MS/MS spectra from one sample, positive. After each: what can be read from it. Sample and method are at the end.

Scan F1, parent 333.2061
strong (>30%): 95.086 [C7H11+] 107.086 [C8H11+] 119.086 [C9H11+] 131.086 [C10H11+] 133.101 145.101 157.102 159.117 [C12H15+] 171.117 [C13H15+] 185.132 [C14H17+] 199.111 [C14H15O+] 213.127 [C15H17O+] 227.143 [C16H19O+] 241.123 241.158 [C17H21O+] 255.138 [C17H19O2+] 255.175 [C18H23O+] 273.149 [C17H21O3+] 273.183 283.169 [C19H23O2+] 287.164 [C18H23O3+] 287.200 [C19H27O2+] 301.144 301.180 [C19H25O3+] 315.158 315.195 [C20H27O3+] 333.206 [precursor]
medium (5-30%): 297.184 [C20H25O2+]
Annotation: Ion formula C20H29O4+; adduct and structure open. It comes off at 509 s.

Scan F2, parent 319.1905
strong (>30%): 301.179 [C19H25O3+] 319.190 [precursor]
medium (5-30%): 93.070 [C7H9+] 95.086 [C7H11+] 107.085 [C8H11+] 119.085 [C9H11+] 121.101 [C9H13+] 131.086 [C10H11+] 133.101 135.081 145.101 149.096 [C10H13O+] 157.101 163.112 [C11H15O+] 171.117 [C13H15+] 181.122 [C11H17O2+] 185.096 [C13H13O+] 185.132 [C14H17+] 199.112 [C14H15O+] 227.144 [C16H19O+] 241.159 [C17H21O+] 245.153 [C16H21O2+] 259.133 [C16H19O3+] 259.169 [C17H23O2+] 273.185 [C18H25O2+] 283.169 [C19H23O2+] 287.164 [C18H23O3+] 301.143
Annotation: Ion formula C19H27O4+; adduct and structure open. It comes off at 509 s.

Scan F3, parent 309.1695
strong (>30%): 93.070 [C7H9+] 105.070 [C8H9+] 107.086 [C8H11+] 109.065 [C7H9O+] 119.086 [C9H11+] 121.101 [C9H13+] 123.081 [C8H11O+] 133.101 135.080 145.101 147.117 [C11H15+] 157.101 161.096 [C11H13O+] 171.117 [C13H15+] 175.112 [C12H15O+] 185.133 [C14H17+] 189.127 [C13H17O+] 199.111 [C14H15O+] 203.106 213.128 [C15H17O+] 217.123 [C14H17O2+] 231.138 [C15H19O2+] 249.148 259.132 277.143 291.159 291.195 309.169 [precursor]
Annotation: Level 3: related to the [M+H]+ ion of 4-acetyloxy-8-(3-oxo-2-pent-2-enylcyclopenten-1-yl)octanoic acid, CCC=CCC1=C(CCCCC(CCC(=O)O)OC(C)=O)CCC1=O, with -C3H6 (-42.0470 Da). (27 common, 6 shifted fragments) So [M+H]+ of C17H24O5. The formula is firmer than the structure. It comes off at 509 s.

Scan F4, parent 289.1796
strong (>30%): 145.101 171.117 [C13H15+] 183.117 [C14H15+] 185.133 [C14H17+] 187.148 [C14H19+] 201.128 [C14H17O+] 215.143 [C15H19O+] 271.169 [C18H23O2+] 289.180 [precursor]
medium (5-30%): 105.070 [C8H9+] 119.085 [C9H11+] 131.086 [C10H11+] 133.101 143.086 [C11H11+] 157.101 159.117 [C12H15+] 165.091 [C10H13O2+] 169.101 [C13H13+] 173.096 [C12H13O+] 173.133 [C13H17+] 187.112 [C13H15O+] 197.133 [C15H17+] 211.148 [C16H19+] 213.128 [C15H17O+] 229.123 [C15H17O2+] 229.159 [C16H21O+] 243.175 [C17H23O+] 257.153 [C17H21O2+]
Annotation: Ion formula C18H25O3+; adduct and structure open. It comes off at 511 s.

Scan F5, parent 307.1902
strong (>30%): 105.070 [C8H9+] 107.085 [C8H11+] 119.086 [C9H11+] 131.085 [C10H11+] 133.101 145.101 147.117 [C11H15+] 159.117 [C12H15+] 161.096 [C11H13O+] 169.101 173.096 [C12H13O+] 173.132 [C13H17+] 187.112 [C13H15O+] 201.127 [C14H17O+] 215.107 215.143 [C15H19O+] 229.123 [C15H17O2+] 229.159 [C16H21O+] 233.116 247.133 [C15H19O3+] 247.170 [C16H23O2+] 261.184 [C17H25O2+] 271.169 [C18H23O2+] 275.128 275.164 [C17H23O3+] 289.143 289.179 [C18H25O3+] 307.190 [precursor]
Annotation: Ion formula C18H27O4+; adduct and structure open. It comes off at 511 s.

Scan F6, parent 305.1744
strong (>30%): 119.086 [C9H11+] 133.101 145.101 157.101 159.117 [C12H15+] 171.117 [C13H15+] 185.133 [C14H17+] 199.148 213.127 [C15H17O+] 227.143 [C16H19O+] 245.153 [C16H21O2+] 259.169 [C17H23O2+] 287.164 [C18H23O3+] 305.174 [precursor]
medium (5-30%): 93.070 [C7H9+] 95.086 [C7H11+] 107.085 [C8H11+] 109.065 [C7H9O+] 121.101 [C9H13+] 135.080 161.096 [C11H13O+] 185.096 [C13H13O+] 199.112 [C14H15O+] 203.143 [C14H19O+] 227.107 [C15H15O2+] 231.138 [C15H19O2+] 245.117 [C15H17O3+] 273.155
Annotation: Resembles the [M+H]+ spectrum of parthenolide (C=C1C(=O)OC2C1CCC(C)=CCCC1(C)OC21, m/z 249.1485); the precursor differs by +C3H4O. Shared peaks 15, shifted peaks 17. That gives C18H24O4 ([M+H]+). The scaffold is a hypothesis. It comes off at 511 s.

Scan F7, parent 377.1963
strong (>30%): 359.186 [C21H27O5+] 377.195 [precursor]
medium (5-30%): 81.070 [C6H9+] 93.070 [C7H9+] 95.085 [C7H11+] 107.085 [C8H11+] 109.065 [C7H9O+] 119.085 [C9H11+] 121.101 [C9H13+] 133.101 135.080 145.101 149.096 [C10H13O+] 157.101 159.117 [C12H15+] 171.118 [C13H15+] 187.113 [C13H15O+] 197.133 [C15H17+] 225.128 [C16H17O+] 239.143 [C17H19O+] 243.138 [C16H19O2+] 267.137 [C18H19O2+] 299.164 [C19H23O3+] 313.179 [C20H25O3+] 317.175 [C19H25O4+] 327.159 [C20H23O4+] 341.174 [C21H25O4+] 345.170 [C20H25O5+]
Annotation: Ion formula C21H29O6+; adduct and structure open. Likely class: Prenol lipids. It comes off at 512 s.

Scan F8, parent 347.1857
strong (>30%): 107.086 [C8H11+] 119.086 [C9H11+] 171.117 [C13H15+] 269.153 [C18H21O2+] 287.164 [C18H23O3+] 315.159 [C19H23O4+] 329.175 [C20H25O4+] 347.185 [precursor]
medium (5-30%): 93.070 [C7H9+] 95.049 [C6H7O+] 95.085 [C7H11+] 105.070 [C8H9+] 109.065 [C7H9O+] 133.102 135.080 145.101 157.101 159.117 [C12H15+] 161.096 [C11H13O+] 173.096 [C12H13O+] 185.133 [C14H17+] 195.117 [C15H15+] 199.112 [C14H15O+] 213.127 [C15H17O+] 227.143 [C16H19O+] 255.138 [C17H19O2+] 283.169 [C19H23O2+] 301.180 [C19H25O3+]
Annotation: Ion formula C20H27O5+; adduct and structure open. It comes off at 513 s.

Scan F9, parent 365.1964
strong (>30%): 81.070 [C6H9+] 95.049 [C6H7O+] 95.085 [C7H11+] 107.085 [C8H11+] 109.065 [C7H9O+] 109.101 [C8H13+] 119.085 [C9H11+] 121.102 [C9H13+] 135.081 145.101 157.101 159.117 [C12H15+] 161.096 [C11H13O+] 165.091 [C10H13O2+] 171.117 [C13H15+] 173.096 [C12H13O+] 199.112 [C14H15O+] 213.128 [C15H17O+] 241.159 [C17H21O+] 255.137 269.153 [C18H21O2+] 287.163 [C18H23O3+] 301.180 [C19H25O3+] 305.174 [C18H25O4+] 315.159 [C19H23O4+] 333.170 [C19H25O5+] 347.185 [C20H27O5+] 365.194 [precursor]
Annotation: Ion formula C20H29O6+; adduct and structure open. It comes off at 514 s.

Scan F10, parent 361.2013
strong (>30%): 145.101 283.169 [C19H23O2+] 329.175 [C20H25O4+] 361.201 [precursor]
medium (5-30%): 81.070 [C6H9+] 93.070 [C7H9+] 95.049 [C6H7O+] 107.086 [C8H11+] 119.085 [C9H11+] 131.085 [C10H11+] 133.101 135.081 157.101 159.117 [C12H15+] 173.096 [C12H13O+] 173.133 [C13H17+] 183.117 [C14H15+] 185.133 [C14H17+] 199.112 [C14H15O+] 201.128 [C14H17O+] 209.133 [C16H17+] 251.142 [C18H19O+] 255.138 [C17H19O2+] 269.154 [C18H21O2+] 297.184 [C20H25O2+] 301.180 [C19H25O3+] 311.164 [C20H23O3+] 343.191 [C21H27O4+]
Annotation: Ion formula C21H29O5+; adduct and structure open. It comes off at 516 s.

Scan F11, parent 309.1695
strong (>30%): 95.086 [C7H11+] 107.086 [C8H11+] 109.065 [C7H9O+] 109.101 [C8H13+] 119.086 [C9H11+] 121.101 [C9H13+] 131.085 [C10H11+] 133.101 145.101 157.101 161.096 [C11H13O+] 171.117 [C13H15+] 175.112 [C12H15O+] 185.132 [C14H17+] 189.091 [C12H13O2+] 189.128 [C13H17O+] 199.112 [C14H15O+] 203.107 [C13H15O2+] 213.128 [C15H17O+] 217.123 [C14H17O2+] 231.138 [C15H19O2+] 249.148 [C15H21O3+] 259.133 [C16H19O3+] 263.164 [C16H23O3+] 277.143 [C16H21O4+] 291.163 291.192 309.169 [precursor]
Annotation: Ion formula C17H25O5+; adduct and structure open. It comes off at 517 s.

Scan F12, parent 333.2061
strong (>30%): 81.070 [C6H9+] 105.070 [C8H9+] 107.086 [C8H11+] 109.065 [C7H9O+] 119.086 [C9H11+] 145.101 157.101 159.117 [C12H15+] 171.117 [C13H15+] 185.132 [C14H17+] 213.127 [C15H17O+] 227.143 [C16H19O+] 231.138 [C15H19O2+] 241.122 255.138 [C17H19O2+] 273.148 [C17H21O3+] 273.184 [C18H25O2+] 283.169 [C19H23O2+] 301.179 [C19H25O3+] 315.158 315.195 [C20H27O3+] 333.206 [precursor]
medium (5-30%): 93.070 [C7H9+] 133.101 199.112 [C14H15O+] 255.175 [C18H23O+] 297.184 [C20H25O2+] 301.143
Annotation: Ion formula C20H29O4+; adduct and structure open. It comes off at 517 s.

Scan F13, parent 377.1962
strong (>30%): 105.070 [C8H9+] 119.085 [C9H11+] 133.101 159.117 [C12H15+] 281.153 [C19H21O2+] 299.164 [C19H23O3+] 327.159 [C20H23O4+] 345.170 [C20H25O5+] 359.185 [C21H27O5+] 377.195 [precursor]
medium (5-30%): 93.070 [C7H9+] 95.085 [C7H11+] 107.086 [C8H11+] 121.065 [C8H9O+] 121.101 [C9H13+] 123.080 [C8H11O+] 135.080 143.086 [C11H11+] 145.101 157.101 161.096 [C11H13O+] 171.117 [C13H15+] 197.132 [C15H17+] 211.111 [C15H15O+] 239.144 [C17H19O+] 257.154 [C17H21O2+] 267.138 [C18H19O2+] 331.188
Annotation: Ion formula C21H29O6+; adduct and structure open. Likely class: Prenol lipids. It comes off at 518 s.

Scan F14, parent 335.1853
strong (>30%): 81.070 [C6H9+] 93.070 [C7H9+] 95.086 [C7H11+] 105.070 [C8H9+] 107.085 [C8H11+] 119.086 [C9H11+] 121.101 [C9H13+] 131.085 [C10H11+] 133.101 135.080 145.101 147.080 [C10H11O+] 153.091 [C9H13O2+] 159.117 [C12H15+] 171.116 [C13H15+] 173.132 [C13H17+] 197.133 [C15H17+] 201.128 [C14H17O+] 243.138 [C16H19O2+] 257.154 [C17H21O2+] 271.169 [C18H23O2+] 275.164 [C17H23O3+] 285.148 [C18H21O3+] 285.184 303.159 [C18H23O4+] 317.175 [C19H25O4+] 317.211 335.184 [precursor]
Annotation: Ion formula C19H27O5+; adduct and structure open. It comes off at 518 s.

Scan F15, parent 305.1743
strong (>30%): 85.065 [C5H9O+] 113.060 [C6H9O2+] 119.086 [C9H11+] 121.101 [C9H13+] 133.101 145.101 157.101 159.117 [C12H15+] 160.088 [C11H12O+•] 161.096 [C11H13O+] 171.117 [C13H15+] 173.132 [C13H17+] 185.133 [C14H17+] 199.148 [C15H19+] 201.127 [C14H17O+] 203.143 [C14H19O+] 213.127 [C15H17O+] 217.159 [C15H21O+] 227.143 [C16H19O+] 231.138 [C15H19O2+] 245.153 [C16H21O2+] 273.148 [C17H21O3+] 287.164 [C18H23O3+] 287.200 305.174 [precursor]
medium (5-30%): 81.070 [C6H9+] 114.063 175.112 [C12H15O+]
Annotation: Ion formula C18H25O4+; adduct and structure open. It comes off at 518 s.

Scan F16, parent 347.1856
strong (>30%): 269.154 [C18H21O2+] 283.169 [C19H23O2+] 287.164 [C18H23O3+] 315.159 [C19H23O4+] 329.174 [C20H25O4+] 347.185 [precursor]
medium (5-30%): 93.070 [C7H9+] 105.070 [C8H9+] 107.086 [C8H11+] 119.086 [C9H11+] 121.101 [C9H13+] 133.101 135.081 145.102 157.101 159.117 [C12H15+] 171.117 [C13H15+] 173.096 [C12H13O+] 175.111 [C12H15O+] 183.117 [C14H15+] 185.132 [C14H17+] 227.143 [C16H19O+] 229.123 [C15H17O2+] 237.128 [C17H17O+] 241.159 [C17H21O+] 255.138 [C17H19O2+] 301.179 [C19H25O3+] 311.163 [C20H23O3+]
Annotation: Ion formula C20H27O5+; adduct and structure open. It comes off at 519 s.

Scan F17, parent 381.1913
strong (>30%): 79.054 [C6H7+] 81.070 [C6H9+] 93.070 [C7H9+] 95.049 [C6H7O+] 95.086 [C7H11+] 105.070 [C8H9+] 107.086 [C8H11+] 109.065 [C7H9O+] 109.101 [C8H13+] 119.086 [C9H11+] 121.101 [C9H13+] 133.101 135.080 145.101 147.081 [C10H11O+] 151.075 [C9H11O2+] 157.101 161.096 [C11H13O+] 171.117 [C13H15+] 177.127 [C12H17O+] 183.117 [C14H15+] 229.122 [C15H17O2+] 243.138 [C16H19O2+] 271.134 271.167 303.159 [C18H23O4+] 331.190 381.189 [precursor]
Annotation: Ion C20H29O7+, likely [M+H]+ of C20H28O7; structure open. It comes off at 519 s.

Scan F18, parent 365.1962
strong (>30%): 81.070 [C6H9+] 93.070 [C7H9+] 95.086 [C7H11+] 105.070 [C8H9+] 107.086 [C8H11+] 109.065 [C7H9O+] 109.101 [C8H13+] 119.086 [C9H11+] 121.101 [C9H13+] 133.101 145.101 149.096 [C10H13O+] 157.102 159.117 [C12H15+] 161.096 [C11H13O+] 171.117 [C13H15+] 199.112 [C14H15O+] 213.128 [C15H17O+] 227.143 [C16H19O+] 255.138 [C17H19O2+] 269.154 [C18H21O2+] 273.148 [C17H21O3+] 287.164 [C18H23O3+] 315.159 [C19H23O4+] 333.170 [C19H25O5+] 347.186 [C20H27O5+] 348.188 365.195 [precursor]
Annotation: Ion C20H29O6+, likely [M+H]+ of C20H28O6; structure open. It comes off at 520 s.

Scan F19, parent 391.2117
strong (>30%): 149.023 [C8H5O3+] 391.211 [precursor]
medium (5-30%): 81.070 [C6H9+] 93.070 [C7H9+] 95.086 [C7H11+] 105.070 [C8H9+] 107.086 [C8H11+] 109.065 [C7H9O+] 109.101 [C8H13+] 119.086 [C9H11+] 131.086 [C10H11+] 133.102 135.080 145.101 147.080 [C10H11O+] 157.102 159.081 [C11H11O+] 159.117 [C12H15+] 161.096 [C11H13O+] 169.101 [C13H13+] 173.096 [C12H13O+] 175.112 [C12H15O+] 185.132 [C14H17+] 203.107 [C13H15O2+] 271.169 [C18H23O2+] 313.179 [C20H25O3+] 341.175 [C21H25O4+] 373.201 [C22H29O5+]
Annotation: Ion formula C22H31O6+; adduct and structure open. It comes off at 520 s.

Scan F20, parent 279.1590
strong (>30%): 105.070 [C8H9+] 107.086 [C8H11+] 119.085 [C9H11+] 131.086 [C10H11+] 135.080 145.101 159.081 [C11H11O+] 159.117 [C12H15+] 173.096 [C12H13O+] 173.132 [C13H17+] 187.112 [C13H15O+] 201.127 [C14H17O+] 205.122 [C13H17O2+] 219.138 [C14H19O2+] 229.123 [C15H17O2+] 233.154 [C15H21O2+] 247.133 [C15H19O3+] 261.148 [C16H21O3+] 279.159 [precursor]
medium (5-30%): 93.070 [C7H9+] 95.086 [C7H11+] 109.065 [C7H9O+] 121.101 [C9H13+] 133.101 147.117 [C11H15+] 177.091 [C11H13O2+] 191.107 [C12H15O2+] 219.102 [C13H15O3+]
Annotation: Ion formula C16H23O4+; adduct and structure open. It comes off at 521 s.

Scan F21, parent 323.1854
strong (>30%): 95.085 [C7H11+] 105.070 [C8H9+] 107.085 [C8H11+] 109.065 [C7H9O+] 119.086 [C9H11+] 121.101 [C9H13+] 133.101 135.080 145.101 157.102 159.117 [C12H15+] 161.096 [C11H13O+] 171.117 [C13H15+] 173.096 [C12H13O+] 185.132 [C14H17+] 189.091 [C12H13O2+] 189.127 [C13H17O+] 203.107 [C13H15O2+] 213.128 [C15H17O+] 217.122 [C14H17O2+] 231.102 231.138 [C15H19O2+] 245.153 [C16H21O2+] 263.164 [C16H23O3+] 273.149 [C17H21O3+] 291.159 [C17H23O4+] 305.174 [C18H25O4+] 323.185 [precursor]
Annotation: Ion formula C18H27O5+; adduct and structure open. It comes off at 521 s.

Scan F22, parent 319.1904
strong (>30%): 105.070 [C8H9+] 107.085 [C8H11+] 119.086 [C9H11+] 145.101 157.101 159.117 [C12H15+] 171.116 [C13H15+] 241.160 [C17H21O+] 259.169 [C17H23O2+] 273.185 [C18H25O2+] 283.169 [C19H23O2+] 301.179 [C19H25O3+] 319.190 [precursor]
medium (5-30%): 95.086 [C7H11+] 109.101 [C8H13+] 121.101 [C9H13+] 131.085 [C10H11+] 133.101 173.132 [C13H17+] 175.112 [C12H15O+] 185.096 [C13H13O+] 185.132 [C14H17+] 199.111 [C14H15O+] 199.148 [C15H19+] 213.128 [C15H17O+] 259.134 [C16H19O3+] 287.164 [C18H23O3+] 301.143
Annotation: Ion formula C19H27O4+; adduct and structure open. It comes off at 521 s.

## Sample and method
Source given for the study: environmental samples
MS platform: Q Exactive
Extract: solid phase extraction (PPL), methanol
Material: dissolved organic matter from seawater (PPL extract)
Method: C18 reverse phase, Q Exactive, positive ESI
Study: Lab ETNP 2017 and 2018
Repository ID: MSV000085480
